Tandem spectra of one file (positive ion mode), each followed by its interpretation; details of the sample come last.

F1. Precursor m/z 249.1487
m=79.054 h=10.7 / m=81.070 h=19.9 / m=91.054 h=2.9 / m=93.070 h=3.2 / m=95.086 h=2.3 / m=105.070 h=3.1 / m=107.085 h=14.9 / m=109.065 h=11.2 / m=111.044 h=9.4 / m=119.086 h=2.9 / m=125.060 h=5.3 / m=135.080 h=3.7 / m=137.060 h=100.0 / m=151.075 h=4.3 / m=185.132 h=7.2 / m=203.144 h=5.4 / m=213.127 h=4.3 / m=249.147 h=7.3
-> Ion C15H21O3+, likely [M+H]+ of C15H20O3; structure open. RT = 9.9 min

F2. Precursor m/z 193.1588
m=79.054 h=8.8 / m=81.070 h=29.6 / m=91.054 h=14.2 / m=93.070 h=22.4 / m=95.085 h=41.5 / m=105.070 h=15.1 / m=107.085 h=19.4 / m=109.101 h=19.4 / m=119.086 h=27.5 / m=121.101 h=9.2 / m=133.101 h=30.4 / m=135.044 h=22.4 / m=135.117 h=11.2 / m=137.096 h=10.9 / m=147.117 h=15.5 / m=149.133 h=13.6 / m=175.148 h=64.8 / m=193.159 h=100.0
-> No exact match. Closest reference: 12-Hydroxy lauric acid, O=C(O)CCCCCCCCCCCO ([M+H-2H2O]+ 181.1587), shifted by +12.0000 (+C). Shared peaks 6, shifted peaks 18. Ion formula C13H21O+. The link is tentative. RT = 10.5 min

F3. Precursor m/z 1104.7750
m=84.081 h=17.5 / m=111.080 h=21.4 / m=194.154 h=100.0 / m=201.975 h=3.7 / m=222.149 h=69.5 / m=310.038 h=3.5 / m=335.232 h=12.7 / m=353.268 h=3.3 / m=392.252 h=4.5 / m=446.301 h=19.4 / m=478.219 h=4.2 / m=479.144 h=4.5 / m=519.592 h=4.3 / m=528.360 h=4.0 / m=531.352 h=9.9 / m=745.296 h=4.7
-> Ion C56H102N11O11+, likely [M+H]+ of C56H101N11O11; structure open. Class: Peptidomimetics. RT = 10.7 min.
Candidates for C56H101N11O11 [M+H]+, with the chance of each: CCC(C)C=CC(=O)N1CC(C)CC1C(=O)NC(CC(C)C)C(=O)NC(C(=O)NC(C)(C)C(=O)NC(CC(C)C)C(=O)NC(CC(C)C)C(=O)NC(C)(C)C(=O)NC(C)(C)C(=O)NCCC(=O)NC(C)CNC)C(O)C(C)C: 26% | other: 74%

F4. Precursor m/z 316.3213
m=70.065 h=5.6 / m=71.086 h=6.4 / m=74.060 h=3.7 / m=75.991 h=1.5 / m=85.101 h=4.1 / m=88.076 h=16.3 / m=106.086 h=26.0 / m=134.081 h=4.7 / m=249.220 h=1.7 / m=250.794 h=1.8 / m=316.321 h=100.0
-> The ion is C19H42NO2+. RT = 9.9 min

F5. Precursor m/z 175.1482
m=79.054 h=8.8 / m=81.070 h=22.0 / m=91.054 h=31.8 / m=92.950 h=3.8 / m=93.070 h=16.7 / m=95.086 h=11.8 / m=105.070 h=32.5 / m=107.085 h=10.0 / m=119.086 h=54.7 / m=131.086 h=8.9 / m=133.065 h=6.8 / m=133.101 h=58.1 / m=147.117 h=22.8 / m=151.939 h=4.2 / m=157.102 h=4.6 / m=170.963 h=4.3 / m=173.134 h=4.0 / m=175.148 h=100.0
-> The ion is C13H19+. RT = 10.5 min

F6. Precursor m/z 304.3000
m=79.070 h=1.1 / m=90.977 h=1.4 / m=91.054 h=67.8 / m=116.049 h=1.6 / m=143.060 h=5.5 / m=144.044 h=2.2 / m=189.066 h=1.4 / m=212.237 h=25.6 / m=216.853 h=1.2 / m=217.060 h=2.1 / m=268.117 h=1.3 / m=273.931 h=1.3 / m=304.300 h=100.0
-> Benzododecinium, CCCCCCCCCCCC[N+](C)(C)Cc1ccccc1 or a close isomer (C21H38N, [M]+). Class: Benzene and substituted derivatives. RT = 10.2 min.
Candidates for C21H38N [M]+, with the chance of each: Benzododecinium, CCCCCCCCCCCC[N+](C)(C)Cc1ccccc1: 96% | other: 4%

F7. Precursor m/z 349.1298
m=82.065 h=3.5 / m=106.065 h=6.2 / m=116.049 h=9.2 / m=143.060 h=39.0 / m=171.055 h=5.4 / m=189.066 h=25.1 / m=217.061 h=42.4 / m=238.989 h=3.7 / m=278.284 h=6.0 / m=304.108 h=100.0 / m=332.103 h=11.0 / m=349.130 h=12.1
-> Ion C19H17N4O3+, likely [M+H]+ of C19H16N4O3; structure open. RT = 10.0 min

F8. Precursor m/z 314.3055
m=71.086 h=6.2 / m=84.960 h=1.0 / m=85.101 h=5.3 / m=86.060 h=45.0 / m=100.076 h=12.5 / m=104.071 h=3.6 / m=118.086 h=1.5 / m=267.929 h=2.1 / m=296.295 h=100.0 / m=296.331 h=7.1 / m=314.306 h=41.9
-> Ion C19H40NO2+, likely [M+H]+ of C19H39NO2; structure open. RT = 10.1 min

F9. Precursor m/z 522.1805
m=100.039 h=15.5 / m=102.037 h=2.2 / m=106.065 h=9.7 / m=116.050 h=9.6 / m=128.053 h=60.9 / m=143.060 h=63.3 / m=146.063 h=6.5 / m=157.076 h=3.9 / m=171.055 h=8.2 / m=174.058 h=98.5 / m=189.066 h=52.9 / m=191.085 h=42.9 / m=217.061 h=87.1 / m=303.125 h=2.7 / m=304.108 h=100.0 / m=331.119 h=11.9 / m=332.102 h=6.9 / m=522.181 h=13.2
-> Ion C26H28N5O5S+, likely [M+H]+ of C26H27N5O5S; structure open. RT = 10.7 min

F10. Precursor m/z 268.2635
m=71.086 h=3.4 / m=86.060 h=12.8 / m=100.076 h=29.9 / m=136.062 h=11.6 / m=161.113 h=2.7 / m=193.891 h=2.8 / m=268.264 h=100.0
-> The ion is C17H34NO+. RT = 9.7 min

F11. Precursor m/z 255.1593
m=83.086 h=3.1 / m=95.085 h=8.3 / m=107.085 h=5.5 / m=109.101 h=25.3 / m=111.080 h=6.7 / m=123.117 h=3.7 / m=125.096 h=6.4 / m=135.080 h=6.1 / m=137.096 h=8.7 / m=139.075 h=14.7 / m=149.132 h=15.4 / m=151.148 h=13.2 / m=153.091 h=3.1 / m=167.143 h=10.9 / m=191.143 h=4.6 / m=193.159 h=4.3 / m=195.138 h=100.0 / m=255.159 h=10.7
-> The ion is C14H23O4+. RT = 10.6 min

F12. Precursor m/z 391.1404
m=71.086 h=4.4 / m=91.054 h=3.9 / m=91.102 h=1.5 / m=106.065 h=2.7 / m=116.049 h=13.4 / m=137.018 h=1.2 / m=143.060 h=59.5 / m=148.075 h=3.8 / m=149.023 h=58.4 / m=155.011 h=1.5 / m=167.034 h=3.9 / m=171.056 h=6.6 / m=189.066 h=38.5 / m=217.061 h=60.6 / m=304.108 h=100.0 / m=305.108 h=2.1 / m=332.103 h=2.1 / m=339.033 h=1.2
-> Ion C21H19N4O4+, likely [M+H]+ of C21H18N4O4; structure open. RT = 9.6 min

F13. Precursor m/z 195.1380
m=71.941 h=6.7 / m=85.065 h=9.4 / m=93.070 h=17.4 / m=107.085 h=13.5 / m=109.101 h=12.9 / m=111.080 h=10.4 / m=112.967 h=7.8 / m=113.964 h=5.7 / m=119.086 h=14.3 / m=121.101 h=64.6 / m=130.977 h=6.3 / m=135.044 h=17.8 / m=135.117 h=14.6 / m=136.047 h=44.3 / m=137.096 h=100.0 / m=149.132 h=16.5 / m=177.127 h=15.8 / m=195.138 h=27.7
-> The ion is C12H19O2+. RT = 9.8 min.
Candidates for C12H18O2 [M+H]+, with the chance of each: 3,4,4-trimethyl-5-(2-oxopropyl)cyclohex-2-en-1-one, CC(=O)CC1CC(=O)C=C(C)C1(C)C: 11% | 7,7-dimethyl-1-(2-oxopropyl)bicyclo[2.2.1]heptan-2-one, CC(=O)CC12CCC(CC1=O)C2(C)C: 7% | other: 82%

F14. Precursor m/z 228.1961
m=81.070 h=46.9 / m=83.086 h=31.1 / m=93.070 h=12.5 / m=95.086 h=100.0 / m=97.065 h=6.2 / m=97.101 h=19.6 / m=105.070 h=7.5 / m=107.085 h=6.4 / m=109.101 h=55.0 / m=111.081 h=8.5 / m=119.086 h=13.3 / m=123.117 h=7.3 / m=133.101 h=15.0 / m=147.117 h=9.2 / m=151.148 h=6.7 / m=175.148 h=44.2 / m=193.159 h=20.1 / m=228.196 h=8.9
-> The ion is C13H26NO2+. Class: Fatty Acyls. RT = 10.4 min

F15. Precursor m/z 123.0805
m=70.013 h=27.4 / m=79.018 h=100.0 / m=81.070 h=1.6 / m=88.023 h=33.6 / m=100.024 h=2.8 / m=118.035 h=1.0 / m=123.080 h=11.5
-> Ion C8H11O+, likely [M+H]+ of C8H10O; structure open. RT = 9.7 min

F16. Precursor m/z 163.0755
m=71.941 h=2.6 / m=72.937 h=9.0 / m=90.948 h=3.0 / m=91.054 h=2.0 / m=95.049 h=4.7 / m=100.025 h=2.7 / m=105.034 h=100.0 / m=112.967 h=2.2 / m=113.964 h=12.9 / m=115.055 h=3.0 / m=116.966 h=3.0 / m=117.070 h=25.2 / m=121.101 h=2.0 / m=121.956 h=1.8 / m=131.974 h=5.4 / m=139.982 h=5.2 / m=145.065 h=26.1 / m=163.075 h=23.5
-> The ion is C10H11O2+. RT = 10.2 min.
Candidates for C10H10O2 [M+H]+, with the chance of each: Allyl benzoate, C=CCOC(=O)c1ccccc1: 48% | Benzoylacetone, CC(=O)CC(=O)c1ccccc1: 17% | other: 35%

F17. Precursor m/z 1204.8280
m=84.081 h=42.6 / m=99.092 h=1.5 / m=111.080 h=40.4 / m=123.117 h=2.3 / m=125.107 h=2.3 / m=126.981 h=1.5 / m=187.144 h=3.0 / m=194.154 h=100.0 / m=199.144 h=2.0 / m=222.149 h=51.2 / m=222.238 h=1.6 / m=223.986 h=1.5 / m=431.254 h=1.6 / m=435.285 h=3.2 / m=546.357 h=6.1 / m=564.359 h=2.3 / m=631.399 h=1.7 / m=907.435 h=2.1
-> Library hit: Leucinostatin B; C61H109N11O13; [M+H]+; CNCC(C)NC(=O)CCNC(=O)C(C)(C)NC(=O)C(C)(C)NC(=O)C(CC(C)C)NC(=O)C(CC(C)C)NC(=O)C(C)(C)NC(=O)C(NC(=O)C(CC(C)CC(O)CC(=O)CC)NC(=O)C1CC(C)CN1C(=O)C=CC(C)CC)C(O)C(C)C. Isomers are not excluded. RT = 10.3 min

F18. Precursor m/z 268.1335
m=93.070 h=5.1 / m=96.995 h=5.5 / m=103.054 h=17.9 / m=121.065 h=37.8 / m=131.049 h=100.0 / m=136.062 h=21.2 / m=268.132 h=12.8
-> The ion is C17H18NO2+. RT = 10.1 min

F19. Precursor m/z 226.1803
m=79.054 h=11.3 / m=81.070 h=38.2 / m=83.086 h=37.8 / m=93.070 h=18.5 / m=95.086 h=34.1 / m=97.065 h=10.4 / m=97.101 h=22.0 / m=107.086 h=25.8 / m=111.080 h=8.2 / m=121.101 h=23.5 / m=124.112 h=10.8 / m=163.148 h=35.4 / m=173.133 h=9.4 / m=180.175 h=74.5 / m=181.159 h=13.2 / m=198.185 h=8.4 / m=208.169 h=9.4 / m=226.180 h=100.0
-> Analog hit: Brassylic acid | O=C(O)CCCCCCCCCCCC(=O)O | [M+H-H2O]+ | delta -0.9840 | +HN -O. (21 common, 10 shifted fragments) Ion formula C13H24NO2+. Reads as O replaced by NH (such as acid to amide). The formula is firmer than the structure. RT = 9.9 min

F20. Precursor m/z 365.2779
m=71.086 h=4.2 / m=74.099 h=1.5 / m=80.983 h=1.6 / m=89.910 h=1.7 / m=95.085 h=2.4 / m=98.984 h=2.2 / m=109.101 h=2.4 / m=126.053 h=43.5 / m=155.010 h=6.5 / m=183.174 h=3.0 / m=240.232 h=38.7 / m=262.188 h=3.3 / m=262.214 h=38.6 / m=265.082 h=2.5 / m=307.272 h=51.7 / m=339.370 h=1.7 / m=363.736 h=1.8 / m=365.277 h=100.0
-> Lauramidopropyl betaine, CCCCCCCCCCCC(=O)NCCC[N+](C)(C)CC(=O)[O-] or a close isomer (C19H38N2O3, [M+Na]+). Class: Carboxylic acids and derivatives. RT = 10.3 min.
Candidates for C19H38N2O3 [M+Na]+, with the chance of each: Lauramidopropyl betaine, CCCCCCCCCCCC(=O)NCCC[N+](C)(C)CC(=O)[O-]: 92% | other: 8%

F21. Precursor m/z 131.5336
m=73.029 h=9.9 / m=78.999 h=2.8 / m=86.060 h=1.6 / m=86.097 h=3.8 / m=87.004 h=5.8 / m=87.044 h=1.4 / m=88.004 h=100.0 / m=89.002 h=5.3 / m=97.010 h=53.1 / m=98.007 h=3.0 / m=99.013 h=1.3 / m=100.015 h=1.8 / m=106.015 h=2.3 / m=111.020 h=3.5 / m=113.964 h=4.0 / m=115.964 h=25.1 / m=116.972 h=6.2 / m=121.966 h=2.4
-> Unassigned. RT = 10.6 min

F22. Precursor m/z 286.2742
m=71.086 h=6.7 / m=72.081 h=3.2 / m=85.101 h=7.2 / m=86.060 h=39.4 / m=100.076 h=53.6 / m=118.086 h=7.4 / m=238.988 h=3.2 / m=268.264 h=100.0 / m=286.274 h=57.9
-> Ion C17H36NO2+, likely [M+H]+ of C17H35NO2; structure open. RT = 9.5 min

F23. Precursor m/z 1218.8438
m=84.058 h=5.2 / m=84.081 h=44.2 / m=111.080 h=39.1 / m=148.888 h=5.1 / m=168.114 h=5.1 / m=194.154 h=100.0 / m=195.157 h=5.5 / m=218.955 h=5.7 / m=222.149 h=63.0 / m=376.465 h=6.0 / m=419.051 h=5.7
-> Neutral formula C62H111N11O13 ([M+H]+); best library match Leucinostatin A, SMILES CCC(=O)CC(O)CC(C)CC(NC(=O)C1CC(C)CN1C(=O)C=CC(C)CC)C(=O)NC(C(=O)NC(C)(C)C(=O)NC(CC(C)C)C(=O)NC(CC(C)C)C(=O)NC(C)(C)C(=O)NC(C)(C)C(=O)NCCC(=O)NC(C)CN(C)C)C(O)C(C)C. Stereochemistry is not determined. Compound class: Organic acids and derivatives / Peptidomimetics. RT = 10.4 min

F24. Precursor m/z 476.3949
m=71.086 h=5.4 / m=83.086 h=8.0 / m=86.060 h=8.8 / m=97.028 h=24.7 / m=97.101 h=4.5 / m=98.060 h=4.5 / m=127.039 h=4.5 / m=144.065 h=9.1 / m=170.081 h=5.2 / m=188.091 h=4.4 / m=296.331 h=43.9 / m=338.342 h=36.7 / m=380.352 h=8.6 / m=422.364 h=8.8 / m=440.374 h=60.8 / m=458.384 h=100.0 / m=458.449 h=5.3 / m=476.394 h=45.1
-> Ion C26H54NO6+, likely [M+H]+ of C26H53NO6; structure open. RT = 10.4 min.
Candidates for C26H53NO6 [M+H]+, with the chance of each: CCCCCCCCCCCCCCCCCC(O)C(C)NC(C=O)C(O)C(O)C(O)CO (in silico): 10% | CCCCCCCCCCCCCCCCCCC(O)CNC(C=O)C(O)C(O)C(O)CO (in silico): 4% | other: 86%

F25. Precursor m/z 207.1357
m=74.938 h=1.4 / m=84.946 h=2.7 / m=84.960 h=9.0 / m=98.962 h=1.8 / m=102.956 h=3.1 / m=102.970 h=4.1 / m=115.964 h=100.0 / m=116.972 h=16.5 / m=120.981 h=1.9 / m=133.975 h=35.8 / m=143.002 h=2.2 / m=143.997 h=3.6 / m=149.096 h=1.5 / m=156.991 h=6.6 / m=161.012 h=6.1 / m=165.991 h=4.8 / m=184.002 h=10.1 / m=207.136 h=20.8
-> Not annotated. RT = 10.1 min

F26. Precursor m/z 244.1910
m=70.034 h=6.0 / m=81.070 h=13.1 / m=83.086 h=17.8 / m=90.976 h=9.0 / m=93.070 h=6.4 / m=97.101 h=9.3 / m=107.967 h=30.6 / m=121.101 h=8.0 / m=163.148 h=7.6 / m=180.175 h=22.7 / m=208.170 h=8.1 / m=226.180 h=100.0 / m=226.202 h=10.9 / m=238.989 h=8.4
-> Ion C13H26NO3+, likely [M+H]+ of C13H25NO3; structure open. Class: Fatty Acyls. RT = 10.0 min.
Candidates for C13H25NO3 [M+H]+, with the chance of each: 13-amino-13-oxotridecanoic acid, NC(=O)CCCCCCCCCCCC(=O)O (in silico): 13% | N-Undecanoylglycine, CCCCCCCCCCC(=O)NCC(=O)O: 5% | other: 82%

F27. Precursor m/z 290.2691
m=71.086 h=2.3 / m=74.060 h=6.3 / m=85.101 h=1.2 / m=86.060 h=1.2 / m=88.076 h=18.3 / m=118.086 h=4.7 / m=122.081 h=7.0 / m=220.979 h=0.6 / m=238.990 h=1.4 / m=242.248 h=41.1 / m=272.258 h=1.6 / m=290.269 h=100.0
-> Ion formula probably C16H36NO3+. RT = 9.4 min.
Candidates for C16H36NO3 [M]+, with the chance of each: dodecyl-hydroxy-bis(2-hydroxyethyl)azanium, CCCCCCCCCCCC[N+](O)(CCO)CCO: 43% | other: 57%

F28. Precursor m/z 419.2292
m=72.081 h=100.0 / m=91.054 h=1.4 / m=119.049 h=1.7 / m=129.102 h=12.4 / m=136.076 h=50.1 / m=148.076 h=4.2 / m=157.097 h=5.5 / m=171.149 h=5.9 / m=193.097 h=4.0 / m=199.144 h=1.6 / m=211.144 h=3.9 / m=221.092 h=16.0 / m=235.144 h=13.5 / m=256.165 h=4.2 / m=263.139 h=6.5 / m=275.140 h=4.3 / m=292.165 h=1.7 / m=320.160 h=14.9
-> Ion C21H31N4O5+, likely [M+H]+ of C21H30N4O5; structure open. Class: Carboxylic acids and derivatives. RT = 9.5 min.
Candidates for C21H30N4O5 [M+H]+, with the chance of each: CC(C)C1NC(=O)CNC(=O)C(Cc2ccc(O)cc2)NC(=O)C(C(C)C)NC1=O (in silico): 17% | CC(C)C1NC(=O)C(Cc2ccc(O)cc2)NC(=O)CNC(=O)C(C(C)C)NC1=O (in silico): 7% | other: 76%

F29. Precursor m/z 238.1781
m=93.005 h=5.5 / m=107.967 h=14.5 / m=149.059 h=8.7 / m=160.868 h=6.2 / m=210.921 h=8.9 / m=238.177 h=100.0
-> Unassigned. RT = 9.7 min

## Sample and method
Organisms in the study include: Penicillium, Ampelomyces
Mass spectrometer: Q Exactive
Preparation in this study: Fungal mycelium culture extract, LC-MS/MS on Q Exactive with Scherzo column and inclusion list for leucinostatins and streptomycins; inter-sample blank injections.
Method: Q Exactive, Scherzo column
Time: 1 week
Material: fungal mycelium culture extract
Data set: Fungal symbiont annotation validation
